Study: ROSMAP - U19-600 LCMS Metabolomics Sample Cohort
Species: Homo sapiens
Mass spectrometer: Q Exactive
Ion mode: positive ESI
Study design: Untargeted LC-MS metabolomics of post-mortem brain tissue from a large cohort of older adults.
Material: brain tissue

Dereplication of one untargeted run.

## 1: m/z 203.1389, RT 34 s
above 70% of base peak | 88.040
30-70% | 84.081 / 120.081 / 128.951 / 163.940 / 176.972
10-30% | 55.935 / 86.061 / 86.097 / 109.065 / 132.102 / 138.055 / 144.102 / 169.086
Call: The ion is C9H19N2O3+.
Peak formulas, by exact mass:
- m/z 144.102 C7H14NO2+ loss of C2H5NO
- m/z 132.102 C6H14NO2+ loss of C3H5NO
- m/z 120.081 C8H10N+ loss of CH9NO3
- m/z 109.065 C7H9O+ loss of C2H10N2O2
- m/z 88.040 C3H6NO2+
- m/z 86.097 C5H12N+
- m/z 86.061 C4H8NO+
- m/z 84.081 C5H10N+

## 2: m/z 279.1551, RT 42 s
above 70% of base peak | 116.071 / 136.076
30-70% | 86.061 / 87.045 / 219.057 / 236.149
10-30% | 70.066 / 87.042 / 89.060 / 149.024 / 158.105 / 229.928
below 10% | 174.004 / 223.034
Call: The ion is C11H23N2O6+. Another ion of the same compound would help confirm this.
Peak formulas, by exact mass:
- m/z 236.149 C10H22NO5+ loss of HNCO
- m/z 149.024 C8H5O3+
- m/z 136.076 C8H10NO+
- m/z 116.071 C5H10NO2+
- m/z 89.060 C4H9O2+
- m/z 87.045 C4H7O2+
- m/z 86.061 C4H8NO+
- m/z 70.066 C4H8N+

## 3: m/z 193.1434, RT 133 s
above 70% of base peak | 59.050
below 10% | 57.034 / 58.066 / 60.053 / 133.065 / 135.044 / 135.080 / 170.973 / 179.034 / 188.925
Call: C9H21O4+; most likely C9H20O4 as [M+H]+. No structure assigned. Likely class: Organooxygen compounds.
Peak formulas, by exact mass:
- m/z 59.050 C3H7O+
- m/z 57.034 C3H5O+
Structure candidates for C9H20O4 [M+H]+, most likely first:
- 11% 2-[2-(2-hydroxypropoxy)propoxy]propan-1-ol, CC(O)COC(C)COC(C)CO
- 89% not listed

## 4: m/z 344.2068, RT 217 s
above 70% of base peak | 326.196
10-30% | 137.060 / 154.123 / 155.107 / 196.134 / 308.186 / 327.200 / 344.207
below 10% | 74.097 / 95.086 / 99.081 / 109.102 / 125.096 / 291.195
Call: Best ion formula, uncertain: C17H30NO6+.
Peak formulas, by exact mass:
- m/z 344.207 C17H30NO6+ (precursor)
- m/z 326.196 C17H28NO5+ loss of H2O
- m/z 308.186 C17H26NO4+ loss of 2 H2O
- m/z 196.134 C11H18NO2+
- m/z 155.107 C9H15O2+
- m/z 154.123 C9H16NO+
- m/z 137.060 C8H9O2+
- m/z 125.096 C8H13O+
- m/z 109.102 C8H13+
- m/z 99.081 C6H11O+
- m/z 95.086 C7H11+
- m/z 74.097 C4H12N+

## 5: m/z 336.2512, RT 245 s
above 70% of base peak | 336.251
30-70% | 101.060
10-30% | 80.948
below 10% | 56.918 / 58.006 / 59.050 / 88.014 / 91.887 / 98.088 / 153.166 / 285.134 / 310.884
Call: The ion is C18H35NNaO3+. Another ion of the same compound would help confirm this.
Peak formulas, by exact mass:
- m/z 336.251 C18H35NNaO3+ (precursor)
- m/z 101.060 C5H9O2+
- m/z 59.050 C3H7O+

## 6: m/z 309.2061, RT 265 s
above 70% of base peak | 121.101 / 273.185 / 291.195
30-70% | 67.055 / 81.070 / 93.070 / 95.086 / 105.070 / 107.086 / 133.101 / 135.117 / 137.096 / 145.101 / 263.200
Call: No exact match. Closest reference: FA 18:2;O3 ([M+H-H2O]+ 311.2217), shifted by -2.0157 (-H2). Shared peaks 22, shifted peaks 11. That gives C18H29O4+. Treat the relationship as a lead only.
Peak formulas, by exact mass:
- m/z 291.195 C18H27O3+ loss of H2O
- m/z 273.185 C18H25O2+ loss of 2 H2O
- m/z 145.101 C11H13+
- m/z 137.096 C9H13O+
- m/z 135.117 C10H15+
- m/z 133.101 C10H13+
- m/z 121.101 C9H13+
- m/z 107.086 C8H11+
- m/z 105.070 C8H9+
- m/z 95.086 C7H11+
- m/z 93.070 C7H9+
- m/z 81.070 C6H9+
- m/z 67.055 C5H7+

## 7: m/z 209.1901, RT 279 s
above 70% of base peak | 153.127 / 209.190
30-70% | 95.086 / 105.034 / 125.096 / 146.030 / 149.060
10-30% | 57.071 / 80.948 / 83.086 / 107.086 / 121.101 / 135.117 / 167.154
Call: The ion is C14H25O+.
Peak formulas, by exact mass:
- m/z 209.190 C14H25O+ (precursor)
- m/z 153.127 C10H17O+ loss of C4H8
- m/z 135.117 C10H15+ loss of C4H10O
- m/z 125.096 C8H13O+ loss of C6H12
- m/z 121.101 C9H13+ loss of C5H12O
- m/z 107.086 C8H11+
- m/z 95.086 C7H11+
- m/z 83.086 C6H11+
- m/z 57.071 C4H9+
Structure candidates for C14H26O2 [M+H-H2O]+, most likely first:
- 30% 2,4,7,9-Tetramethyl-5-decyne-4,7-diol, CC(C)CC(C)(O)C#CC(C)(O)CC(C)C
- 70% not listed

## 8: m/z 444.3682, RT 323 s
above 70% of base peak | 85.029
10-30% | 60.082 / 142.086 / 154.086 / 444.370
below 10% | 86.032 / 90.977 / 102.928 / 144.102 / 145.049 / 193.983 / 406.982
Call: Fragments are those of a acylcarnitine. Mass fits CAR 18:0;O, C25H49NO5, as [M+H]+.
Peak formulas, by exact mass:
- m/z 444.370 C25H50NO5+ (precursor)
- m/z 154.086 C8H12NO2+
- m/z 145.049 C6H9O4+
- m/z 144.102 C7H14NO2+
- m/z 142.086 C7H12NO2+
- m/z 85.029 C4H5O2+
- m/z 60.082 C3H10N+

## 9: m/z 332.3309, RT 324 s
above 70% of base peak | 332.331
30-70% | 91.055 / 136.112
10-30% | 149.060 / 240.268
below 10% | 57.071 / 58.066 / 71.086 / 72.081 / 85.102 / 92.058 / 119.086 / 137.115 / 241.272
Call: The ion is C23H42N+. Likely class: Benzene and substituted derivatives.
Peak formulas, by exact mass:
- m/z 332.331 C23H42N+ (precursor)
- m/z 240.268 C16H34N+ loss of C7H8
- m/z 136.112 C9H14N+
- m/z 119.086 C9H11+
- m/z 91.055 C7H7+
- m/z 85.102 C6H13+
- m/z 72.081 C4H10N+
- m/z 71.086 C5H11+
- m/z 58.066 C3H8N+
- m/z 57.071 C4H9+
Structure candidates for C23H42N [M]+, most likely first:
- 12% benzyl-dimethyl-tetradecan-2-ylazanium, CCCCCCCCCCCCC(C)[N+](C)(C)Cc1ccccc1
- 6% Benzyl-dimethyl-tetradecylammonium, CCCCCCCCCCCCCC[N+](C)(C)Cc1ccccc1
- 82% not listed

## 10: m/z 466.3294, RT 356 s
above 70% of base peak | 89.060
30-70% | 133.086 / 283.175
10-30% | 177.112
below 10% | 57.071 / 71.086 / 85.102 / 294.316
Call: The ion is C23H49NO6P+. Likely class: Glycerophospholipids.
Peak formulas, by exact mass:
- m/z 294.316 C20H40N+
- m/z 85.102 C6H13+
- m/z 71.086 C5H11+
- m/z 57.071 C4H9+

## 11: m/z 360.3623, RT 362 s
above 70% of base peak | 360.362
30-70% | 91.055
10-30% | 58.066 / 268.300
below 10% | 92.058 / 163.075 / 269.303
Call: Cetalkonium, CCCCCCCCCCCCCCCC[N+](C)(C)Cc1ccccc1 or a close isomer (C25H46N, [M]+). Likely class: Benzene and substituted derivatives.
Peak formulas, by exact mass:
- m/z 360.362 C25H46N+ (precursor)
- m/z 268.300 C18H38N+ loss of C7H8
- m/z 91.055 C7H7+
- m/z 58.066 C3H8N+
Structure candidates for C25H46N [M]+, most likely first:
- 99% Cetalkonium, CCCCCCCCCCCCCCCC[N+](C)(C)Cc1ccccc1
- 1% not listed
